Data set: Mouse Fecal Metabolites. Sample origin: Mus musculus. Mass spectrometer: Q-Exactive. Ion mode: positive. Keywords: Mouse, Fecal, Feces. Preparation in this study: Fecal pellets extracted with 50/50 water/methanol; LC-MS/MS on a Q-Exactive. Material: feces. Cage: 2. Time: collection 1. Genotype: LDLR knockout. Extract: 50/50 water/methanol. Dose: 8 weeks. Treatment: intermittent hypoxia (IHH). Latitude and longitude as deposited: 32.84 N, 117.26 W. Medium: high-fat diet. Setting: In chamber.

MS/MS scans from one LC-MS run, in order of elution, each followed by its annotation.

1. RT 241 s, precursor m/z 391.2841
strong (>30%): 356.267 355.263 [C24H35O2+ loss of 2 H2O] 159.117 [C12H15+]
medium (5-30%): 373.274 [C24H37O3+ loss of H2O] 337.252 [C24H33O+ loss of 3 H2O] 213.164 [C16H21+ loss of C8H18O4] 173.133 [C13H17+] 161.133 [C12H17+] 149.024 [C8H5O3+] 147.117 [C11H15+] 145.101 [C11H13+] 135.117 [C10H15+] 133.101 [C10H13+] 121.101 109.101 [C8H13+] 107.086 [C8H11+] 95.086 [C7H11+] 81.070 [C6H9+]
ID: Ion C24H39O4+, likely [M+H]+ of C24H38O4; structure open. Class: Steroids and steroid derivatives. Confidence 0.81.
Ranked candidates for C24H38O4 [M+H]+: 3beta,6beta-Dihydroxychol-4-en-24-oic Acid, CC(CCC(=O)O)C1CCC2C3CC(O)C4=CC(O)CCC4(C)C3CCC12C 6%; 3beta,7beta-Dihydroxychol-5-en-24-oic Acid, CC(CCC(=O)O)C1CCC2C3C(O)C=C4CC(O)CCC4(C)C3CCC12C 6%; not listed 88%

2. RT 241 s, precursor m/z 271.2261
strong (>30%): 235.206 [C16H27O+ loss of 2 H2O] 217.195 [C16H25+ loss of 3 H2O] 161.132 147.117 [C11H15+ loss of C5H16O3] 135.117 [C10H15+ loss of C6H16O3] 133.101 [C10H13+ loss of C6H18O3] 121.101 111.117 [C8H15+ loss of C8H16O3] 109.101 [C8H13+ loss of C8H18O3] 97.101 [C7H13+ loss of C9H18O3] 95.086 [C7H11+ loss of C9H20O3] 93.070 [C7H9+ loss of C9H22O3] 83.086 [C6H11+ loss of C10H20O3] 81.070 [C6H9+ loss of C10H22O3] 69.070 [C5H9+] 67.055 [C5H7+] 55.055 [C4H7+]
medium (5-30%): 107.086 [C8H11+ loss of C8H20O3]
ID: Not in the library, but it fragments like 16-hydroxypalmitic acid (O=C(O)CCCCCCCCCCCCCCCO) offset by -2.0157 = -H2. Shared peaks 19, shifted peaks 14. That gives C16H30O3 ([M+H]+). Likely change: two fewer hydrogens (one more ring or double bond). The link is tentative.

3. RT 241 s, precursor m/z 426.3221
strong (>30%): 373.274 [C24H37O3+ loss of 2 H2O + NH3] 356.267 355.263 [C24H35O2+ loss of H9NO3] 159.117 [C12H15+] 136.112
medium (5-30%): 337.253 [C24H33O+ loss of H11NO4] 303.169 259.181 161.133 [C12H17+] 147.117 [C11H15+] 145.101 [C11H13+] 133.102 [C10H13+] 132.077 121.101 119.087 107.086 [C8H11+] 95.086 [C7H11+] 81.070 [C6H9+]
ID: The ion is C24H44NO5+. Class: Steroids and steroid derivatives. Confidence 1.00.

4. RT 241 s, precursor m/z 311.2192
strong (>30%): 311.224 [precursor] 293.211 [C18H29O3+ loss of H2O] 275.200 [C18H27O2+ loss of 2 H2O] 133.101 [C10H13+ loss of C8H18O4] 125.096 [C8H13O+ loss of C10H18O3] 107.086 [C8H11+] 95.086 [C7H11+] 81.070 [C6H9+]
medium (5-30%): 145.101 [C11H13+ loss of C7H18O4] 135.117 [C10H15+ loss of C8H16O4] 121.101 119.086 [C9H11+ loss of C9H20O4] 109.101 [C8H13+] 99.081 [C6H11O+] 93.070 [C7H9+] 83.086 [C6H11+] 69.070 [C5H9+] 67.055 [C5H7+]
ID: The ion is C18H31O4+. Class: Fatty Acyls. Confidence 1.00.

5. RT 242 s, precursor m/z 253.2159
strong (>30%): 253.217 [precursor] 235.206 [C16H27O+ loss of H2O] 217.195 [C16H25+ loss of 2 H2O] 203.107 147.117 135.117 [C10H15+ loss of C6H14O2] 133.101 [C10H13+ loss of C6H16O2] 123.044 121.101 109.101 [C8H13+ loss of C8H16O2] 107.086 [C8H11+ loss of C8H18O2] 97.101 [C7H13+ loss of C9H16O2] 95.086 [C7H11+ loss of C9H18O2] 83.086 [C6H11+ loss of C10H18O2] 81.070 [C6H9+ loss of C10H20O2] 69.070 [C5H9+ loss of C11H20O2] 67.055 [C5H7+ loss of C11H22O2] 55.055 [C4H7+ loss of C12H22O2]
ID: The ion is C16H29O2+. Confidence 1.00.

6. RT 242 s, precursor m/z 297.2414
strong (>30%): 279.231 [C18H31O2+ loss of H2O] 133.101 [C10H13+ loss of C8H20O3] 123.117 [C9H15+ loss of C9H18O3] 121.101 113.096 [C7H13O+ loss of C11H20O2] 109.101 [C8H13+ loss of C10H20O3] 95.086 [C7H11+] 85.101 [C6H13+] 81.070 [C6H9+] 67.055 [C5H7+]
medium (5-30%): 280.235 261.221 [C18H29O+ loss of 2 H2O] 149.133 [C11H17+ loss of C7H16O3] 145.101 [C11H13+ loss of C7H20O3] 135.117 [C10H15+ loss of C8H18O3] 107.086 [C8H11+ loss of C10H22O3] 93.070 [C7H9+] 69.070 [C5H9+]
ID: The ion is C18H33O3+. This ion alone may not settle the call. Confidence 0.98.

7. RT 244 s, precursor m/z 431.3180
strong (>30%): 431.321 [precursor] 414.310 413.305 [C27H41O3+ loss of H2O] 395.295 [C27H39O2+ loss of 2 H2O] 173.133 [C13H17+] 161.133 [C12H17+] 159.117 [C12H15+] 147.117 [C11H15+] 145.101 [C11H13+] 135.117 [C10H15+] 133.101 [C10H13+] 121.101 109.101 [C8H13+] 107.086 [C8H11+] 95.086 [C7H11+] 81.070 [C6H9+]
medium (5-30%): 119.086 [C9H11+] 105.070 [C8H9+]
ID: Precursor ion composition C27H43O4+; no structure assigned.

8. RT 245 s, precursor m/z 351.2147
strong (>30%): 305.211 [C19H29O3+ loss of CH2O2]
medium (5-30%): 351.215 [precursor] 315.195 [C20H27O3+ loss of 2 H2O] 306.214 287.200 [C19H27O2+ loss of CH2O2 + H2O] 269.190 [C19H25O+ loss of CH6O4] 259.205 [C18H27O+ loss of C2H4O4] 241.195 [C18H25+ loss of C2H6O5] 229.195 [C17H25+ loss of C3H6O5] 153.091 [C9H13O2+ loss of C11H18O3] 149.133 [C11H17+] 147.117 [C11H15+] 135.117 [C10H15+] 125.096 [C8H13O+] 121.102 107.086 [C8H11+] 95.086 [C7H11+] 81.070 [C6H9+]
ID: Ion C20H31O5+, likely [M+H]+ of C20H30O5; structure open. Confidence 0.93.

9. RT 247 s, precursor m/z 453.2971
strong (>30%): 453.298 [precursor] 187.148 [C14H19+] 175.148 [C13H19+] 173.133 [C13H17+] 159.117 [C12H15+] 145.101 [C11H13+] 121.101 119.086 [C9H11+] 95.086 [C7H11+]
medium (5-30%): 201.164 199.149 [C15H19+] 191.143 161.133 [C12H17+] 147.117 [C11H15+] 133.101 [C10H13+] 109.101 [C8H13+] 107.086 [C8H11+] 81.070 [C6H9+]
ID: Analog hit: a known compound | CC1(C(=O)O)CCC2(C)CCC3(C)C(=C2C1)CC(=O)C1C2(C)CCC(=O)C(C)(C)C2CCC13C | [M+H]+ | delta -16.0313 | -CH4. 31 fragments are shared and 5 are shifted. Likely C29H40O4, observed as [M+H]+. The link is tentative.

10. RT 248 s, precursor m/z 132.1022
strong (>30%): 86.097 [C5H12N+ loss of CH2O2]
medium (5-30%): 122.019 115.964 105.070 99.004 98.007 97.010 89.002 88.023 88.004 87.100
weak (<5%): 117.961 113.965 97.028 91.055 72.938 69.070 [C5H9+ loss of CH5NO2] 60.045
ID: Ion C6H14NO2+, likely [M+H]+ of C6H13NO2; structure open. Class: Carboxylic acids and derivatives. Confidence 0.99.
Ranked candidates for C6H13NO2 [M+H]+: Leucine, CC(C)CC(N)C(=O)O 16%; Isoleucine, CCC(C)C(N)C(=O)O 8%; not listed 76%

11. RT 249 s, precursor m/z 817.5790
strong (>30%): 373.274 [C24H37O3+] 355.263 [C24H35O2+]
medium (5-30%): 391.284 [C24H39O4+] 374.278 356.267 337.252 [C24H33O+] 319.242 [C24H31+] 213.164 [C16H21+] 199.148 [C15H19+] 173.133 [C13H17+] 161.132 [C12H17+] 159.117 [C12H15+] 147.117 [C11H15+] 145.101 [C11H13+] 133.101 [C10H13+] 105.070 [C8H9+] 81.070 [C6H9+]
weak (<5%): 135.117 [C10H15+]
ID: Best ion formula, uncertain: C48H81O10+. Confidence 0.72.
Ranked candidates for C24H40O5 [2M+H]+: cholic acid, CC(CCC(=O)O)C1CCC2C3C(O)CC4CC(O)CCC4(C)C3CC(O)C12C 30%; not listed 70%

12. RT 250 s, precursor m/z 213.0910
strong (>30%): 213.091 [precursor] 135.044 [C8H7O2+ loss of C6H6] 107.049 [C7H7O+ loss of C7H6O]
medium (5-30%): 167.086 [C13H11+ loss of CH2O2] 136.048 121.029 [C7H5O2+ loss of C7H8] 103.054 [C8H7+ loss of C6H6O2] 91.054 [C7H7+ loss of C7H6O2]
weak (<5%): 195.081 [C14H11O+ loss of H2O] 177.070 143.086 129.070 109.029 108.052 95.086 88.076 81.070 67.055
ID: The ion is C14H13O2+. Class: Stilbenes. Confidence 1.00.

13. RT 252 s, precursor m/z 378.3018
strong (>30%): 361.293 315.232 [C21H31O2+ loss of C2H9NO] 297.221 [C21H29O+ loss of C2H11NO2] 95.086 [C7H11+] 86.097 85.065 [C5H9O+]
medium (5-30%): 298.230 279.215 171.119 161.134 159.119 157.103 147.119 121.103 109.101 [C8H13+] 81.070 [C6H9+] 72.081 69.071 [C5H9+]
ID: The ion is C23H40NO3+. Class: Steroids and steroid derivatives. Confidence 0.97.

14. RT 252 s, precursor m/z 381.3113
strong (>30%): 381.310 [precursor] 364.304 363.301 [C22H39N2O2+ loss of H2O] 346.274 [C22H36NO2+ loss of H2O + NH3] 72.081 [C4H10N+]
medium (5-30%): 347.277 293.230 292.226 [C18H30NO2+ loss of C4H11NO] 275.200 257.190 247.205 [C17H27O+ loss of C5H14N2O2] 175.112 [C12H15O+] 163.075 [C10H11O2+] 151.075 [C9H11O2+] 83.086 [C6H11+] 69.070 [C5H9+]
weak (<5%): 229.195 135.080 [C9H11O+]
ID: The ion is C22H41N2O3+. Confidence 0.99.

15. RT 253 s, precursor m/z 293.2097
strong (>30%): 275.200 [C18H27O2+ loss of H2O] 133.101 [C10H13+ loss of C8H16O3] 95.086 [C7H11+ loss of C11H18O3] 81.070 [C6H9+] 67.055 [C5H7+]
medium (5-30%): 276.204 163.112 [C11H15O+ loss of C7H14O2] 151.112 [C10H15O+ loss of C8H14O2] 149.096 [C10H13O+ loss of C8H16O2] 147.117 [C11H15+ loss of C7H14O3] 145.101 [C11H13+ loss of C7H16O3] 131.086 [C10H11+ loss of C8H18O3] 121.101 119.086 [C9H11+ loss of C9H18O3] 107.086 [C8H11+ loss of C10H18O3] 105.070 [C8H9+ loss of C10H20O3] 93.070 [C7H9+] 91.054 [C7H7+]
ID: The ion is C18H29O3+. Class: Fatty Acyls. Confidence 1.00.

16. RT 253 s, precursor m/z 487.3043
strong (>30%): 469.295 [C29H41O5+ loss of H2O] 423.290 [C28H39O3+ loss of CH2O2 + H2O] 245.154 233.154 199.149 [C15H19+] 187.148 [C14H19+] 185.133 [C14H17+] 173.133 [C13H17+] 171.117 [C13H15+] 161.133 [C12H17+] 159.117 [C12H15+] 157.101 [C12H13+] 147.117 [C11H15+] 145.101 [C11H13+] 133.101 [C10H13+] 119.086 [C9H11+] 107.086 [C8H11+] 95.086 [C7H11+]
ID: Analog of ilexgeninA (CC1CCC2(C(=O)O)CCC3(C)C(=CCC4C5(C)CCC(O)C(C)(C(=O)O)C5CCC43C)C2C1(C)O); mass difference -16.0313, -CH4. (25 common, 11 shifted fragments) Formula C29H42O6, [M+H]+. Treat the relationship as a lead only.

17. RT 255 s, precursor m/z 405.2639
strong (>30%): 387.253 [C24H35O4+ loss of H2O] 371.259 369.242 [C24H33O3+ loss of 2 H2O] 353.247 351.232 [C24H31O2+ loss of 3 H2O] 341.247 [C23H33O2+ loss of CH2O2 + H2O] 159.117 [C12H15+] 147.117 [C11H15+] 145.101 [C11H13+] 133.101 [C10H13+] 121.101 109.101 [C8H13+] 107.086 [C8H11+] 105.070 [C8H9+] 95.086 [C7H11+] 95.061 93.070 [C7H9+] 81.070 [C6H9+]
ID: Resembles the [M+H]+ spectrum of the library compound (COC(=O)CCC(C)C1CCC2C3C(=O)C(O)C4CC(O)CCC4(C)C3CCC12C, m/z 421.2949); the precursor differs by -CH4. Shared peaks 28, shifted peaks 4. Ion C24H37O5+, neutral C24H36O5. Treat the relationship as a lead only.

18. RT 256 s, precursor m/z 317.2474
strong (>30%): 299.236 [C21H31O+ loss of H2O] 281.226 [C21H29+ loss of 2 H2O] 173.133 [C13H17+ loss of C8H16O2] 159.117 [C12H15+ loss of C9H18O2] 151.112 [C10H15O+ loss of C11H18O] 147.117 [C11H15+ loss of C10H18O2] 133.101 [C10H13+ loss of C11H20O2]
medium (5-30%): 300.239 187.148 [C14H19+ loss of C7H14O2] 161.133 [C12H17+ loss of C9H16O2] 145.101 [C11H13+ loss of C10H20O2] 135.117 [C10H15+ loss of C11H18O2] 131.086 [C10H11+ loss of C11H22O2] 121.101 107.086 [C8H11+] 95.086 [C7H11+] 85.065 [C5H9O+] 81.070 [C6H9+]
ID: [M+H]+ of C21H32O2. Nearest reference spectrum pregnenolone, C1C2=CCC3C(CCC4(C)C(C(C)=O)CCC34)C2(C)CCC1O; the fit is partial, so an isomer is as likely. (Lipids and lipid-like molecules > Steroids and steroid derivatives)

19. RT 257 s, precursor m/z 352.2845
strong (>30%): 317.247 [C21H33O2+ loss of H2O + NH3] 299.236 [C21H31O+ loss of 2 H2O + NH3] 281.226 [C21H29+ loss of H9NO3]
medium (5-30%): 352.285 [precursor] 318.251 300.240 282.229 273.221 [C19H29O+ loss of C2H9NO2] 199.149 173.133 [C13H17+ loss of C8H21NO3] 161.133 [C12H17+ loss of C9H21NO3] 159.117 [C12H15+ loss of C9H23NO3] 151.112 [C10H15O+] 147.117 [C11H15+] 133.101 [C10H13+] 121.103 107.087 85.066
ID: Ion C21H38NO3+, likely [M+NH4]+ of C21H34O3; structure open. Class: Steroids and steroid derivatives. Confidence 0.93.
Ranked candidates for C21H34O3 [M+NH4]+: 5alpha-pregnan-3alpha,11beta-diol-20-one, CC(=O)C1CCC2C3CCC4CC(O)CCC4(C)C3C(O)CC12C 14%; CC(=O)C1CCC2C3CC(O)C4CC(O)CCC4(C)C3CCC12C 10%; 3alpha,12alpha-Dihydroxy-5beta-pregnan-20-one, CC(=O)C1CCC2C3CCC4CC(O)CCC4(C)C3CC(O)C12C 4%; CC(=O)C1(O)CCC2C3CCC4CC(O)CCC4(C)C3CCC21C 4%; not listed 68%

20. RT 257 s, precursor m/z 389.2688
strong (>30%): 371.258 [C24H35O3+ loss of H2O] 355.263 353.247 [C24H33O2+ loss of 2 H2O] 335.237 [C24H31O+ loss of 3 H2O] 159.117 [C12H15+] 149.023 [C8H5O3+] 147.117 [C11H15+]
medium (5-30%): 389.268 [precursor] 354.251 189.128 [C13H17O+] 161.133 [C12H17+] 145.101 [C11H13+] 135.117 [C10H15+] 133.101 [C10H13+] 121.101 107.086 [C8H11+] 95.086 [C7H11+] 81.070 [C6H9+]
ID: The ion is C24H37O4+. Confidence 1.00.

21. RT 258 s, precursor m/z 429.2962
strong (>30%): 411.289 [C27H39O3+ loss of H2O] 173.133 [C13H17+] 161.135 159.119 147.117 [C11H15+] 145.103 135.117 [C10H15+] 133.101 [C10H13+] 121.101 119.086 [C9H11+] 109.101 [C8H13+] 107.086 [C8H11+] 95.086 [C7H11+] 93.070 [C7H9+] 85.029 [C4H5O2+] 81.070 [C6H9+]
medium (5-30%): 187.151 105.070 [C8H9+]
ID: The ion is C27H41O4+. Confidence 1.00.

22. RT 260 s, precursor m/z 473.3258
strong (>30%): 233.154 [C15H21O2+] 201.164 [C15H21+] 199.148 [C15H19+] 191.143 [C13H19O+] 187.148 [C14H19+] 185.133 [C14H17+] 175.148 [C13H19+] 173.133 [C13H17+] 161.133 [C12H17+] 159.117 [C12H15+] 149.133 [C11H17+] 149.096 [C10H13O+] 147.117 [C11H15+] 145.101 [C11H13+] 135.117 [C10H15+] 119.086 [C9H11+] 107.086 [C8H11+] 95.086 [C7H11+]
ID: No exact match. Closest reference: a known compound, C=C(C)C1CCC2(C(=O)O)CCC3(C)C(CCC4C5(C)CCC(=O)C(C)(C)C5C(O)CC43C)C12 ([M+H]+ 471.3469), shifted by +1.9793 (+O -CH2). (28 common, 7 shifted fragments) So [M+H]+ of C29H44O5. The formula is firmer than the structure.

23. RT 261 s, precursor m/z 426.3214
strong (>30%): 373.274 [C24H37O3+ loss of 2 H2O + NH3] 356.267 355.263 [C24H35O2+ loss of H9NO3]
medium (5-30%): 374.277 337.252 [C24H33O+ loss of H11NO4] 261.184 247.169 245.153 213.164 [C16H21+] 161.133 [C12H17+] 159.117 [C12H15+] 147.117 [C11H15+] 145.101 [C11H13+] 133.101 [C10H13+] 121.101 119.086 [C9H11+] 107.086 [C8H11+] 95.086 [C7H11+]
ID: C24H40O5, seen as [M+NH4]+. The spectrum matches cholic acid, CC(CCC(=O)O)C1CCC2C3C(O)CC4CC(O)CCC4(C)C3CC(O)C12C (MSI level 2). Class: Lipids and lipid-like molecules > Steroids and steroid derivatives.

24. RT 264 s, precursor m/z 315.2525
strong (>30%): 147.081 [C10H11O+ loss of C8H24O3] 123.117 [C9H15+ loss of C9H20O4] 109.101 [C8H13+] 95.086 [C7H11+] 81.070 [C6H9+] 67.055 [C5H7+]
medium (5-30%): 279.231 [C18H31O2+ loss of 2 H2O] 269.190 161.133 [C12H17+ loss of C6H18O4] 147.117 [C11H15+ loss of C7H20O4] 135.117 [C10H15+ loss of C8H20O4] 133.101 [C10H13+ loss of C8H22O4] 121.102 107.086 [C8H11+] 93.070 [C7H9+] 85.065 [C5H9O+] 83.086 [C6H11+] 69.070 [C5H9+]
ID: Ion C18H35O4+, likely [M+H]+ of C18H34O4; structure open. Confidence 0.80.

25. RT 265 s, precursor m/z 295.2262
strong (>30%): 277.216 [C18H29O2+ loss of H2O] 135.117 [C10H15+ loss of C8H16O3] 121.101 109.101 [C8H13+ loss of C10H18O3] 107.086 [C8H11+ loss of C10H20O3] 99.081 [C6H11O+ loss of C12H20O2] 97.101 [C7H13+ loss of C11H18O3] 95.086 [C7H11+] 93.070 [C7H9+] 81.070 [C6H9+] 71.086 [C5H11+] 67.055 [C5H7+]
medium (5-30%): 295.227 [precursor] 151.112 [C10H15O+ loss of C8H16O2] 125.096 [C8H13O+ loss of C10H18O2] 123.117 [C9H15+ loss of C9H16O3] 83.086 [C6H11+] 69.070 [C5H9+]
ID: Ion C18H31O3+, likely [M+H]+ of C18H30O3; structure open. Confidence 0.80.

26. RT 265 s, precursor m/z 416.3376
strong (>30%): 416.338 [precursor] 85.029 [C4H5O2+]
medium (5-30%): 399.327 381.318 121.101 109.101 [C8H13+] 107.086 [C8H11+] 95.086 [C7H11+] 81.070 [C6H9+] 60.081 [C3H10N+]
weak (<5%): 339.253 [C20H35O4+ loss of C3H11NO] 159.118 [C12H15+] 147.117 [C11H15+] 135.117 [C10H15+] 93.070 [C7H9+] 88.112 [C5H14N+] 86.032 69.070 [C5H9+]
ID: CAR 16:0;O, C23H45NO5, [M+H]+; acylcarnitine by its class-specific fragments. Only the carbons, unsaturation and extra oxygens of the chain are known.

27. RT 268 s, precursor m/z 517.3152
strong (>30%): 453.300 [C29H41O4+ loss of CH2O2 + H2O] 435.290 [C29H39O3+ loss of CH6O4] 407.295 [C28H39O2+ loss of C2H6O5] 215.143 [C15H19O+] 191.143 [C13H19O+] 187.148 [C14H19+] 175.148 [C13H19+] 173.133 [C13H17+] 161.133 [C12H17+] 159.117 [C12H15+] 147.117 [C11H15+] 145.101 [C11H13+] 133.101 [C10H13+] 121.101 119.086 [C9H11+] 111.081 107.086 [C8H11+] 95.085 [C7H11+]
ID: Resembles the [M+H]+ spectrum of ilexgeninA (CC1CCC2(C(=O)O)CCC3(C)C(=CCC4C5(C)CCC(O)C(C)(C(=O)O)C5CCC43C)C2C1(C)O, m/z 503.3367); the precursor differs by +O -H2. 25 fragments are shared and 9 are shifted. So [M+H]+ of C30H44O7. Likely change: CH2 oxidized to a carbonyl. Treat the relationship as a lead only.

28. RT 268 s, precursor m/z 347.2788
strong (>30%): 279.231 [C18H31O2+ loss of CH8O3] 261.221 [C18H29O+ loss of CH10O4] 123.117 [C9H15+] 109.101 [C8H13+] 95.085 [C7H11+] 81.070 [C6H9+] 67.055 [C5H7+]
medium (5-30%): 280.235 243.210 [C18H27+ loss of CH12O5] 161.132 [C12H17+ loss of C7H22O5] 147.117 [C11H15+] 137.133 [C10H17+] 135.117 [C10H15+] 121.101 107.086 [C8H11+] 93.070 [C7H9+] 83.086 [C6H11+] 69.070 [C5H9+]
ID: Ion C19H39O5+, likely [M+H]+ of C19H38O5; structure open. Class: Fatty Acyls. Confidence 0.99.
Ranked candidates for C19H38O5 [M+H]+: methyl 9,10,18-trihydroxyoctadecanoate, COC(=O)CCCCCCCC(O)C(O)CCCCCCCCO 4%; 9,18-dihydroxy-10-methoxyoctadecanoic acid, COC(CCCCCCCCO)C(O)CCCCCCCC(=O)O 4%; 10,18-dihydroxy-9-methoxyoctadecanoic acid, COC(CCCCCCCC(=O)O)C(O)CCCCCCCCO 4%; not listed 88%

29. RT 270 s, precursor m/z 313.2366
strong (>30%): 295.226 [C18H31O3+ loss of H2O] 277.215 [C18H29O2+ loss of 2 H2O] 135.117 [C10H15+ loss of C8H18O4] 121.101 119.086 [C9H11+ loss of C9H22O4] 109.101 [C8H13+] 107.086 [C8H11+] 95.086 [C7H11+] 93.070 [C7H9+] 81.070 [C6H9+] 69.070 [C5H9+] 67.055 [C5H7+]
medium (5-30%): 278.219 149.133 [C11H17+ loss of C7H16O4] 139.112 [C9H15O+ loss of C9H18O3] 133.101 [C10H13+ loss of C8H20O4] 97.101 [C7H13+] 79.054 [C6H7+]
ID: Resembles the [M+H-H2O]+ spectrum of FA 18:2;O3 (m/z 311.2217); the precursor differs by +H2. 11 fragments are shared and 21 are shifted. Ion formula C18H33O4+. Probably two more hydrogens (a reduced form); the site is not known. The scaffold is a hypothesis.
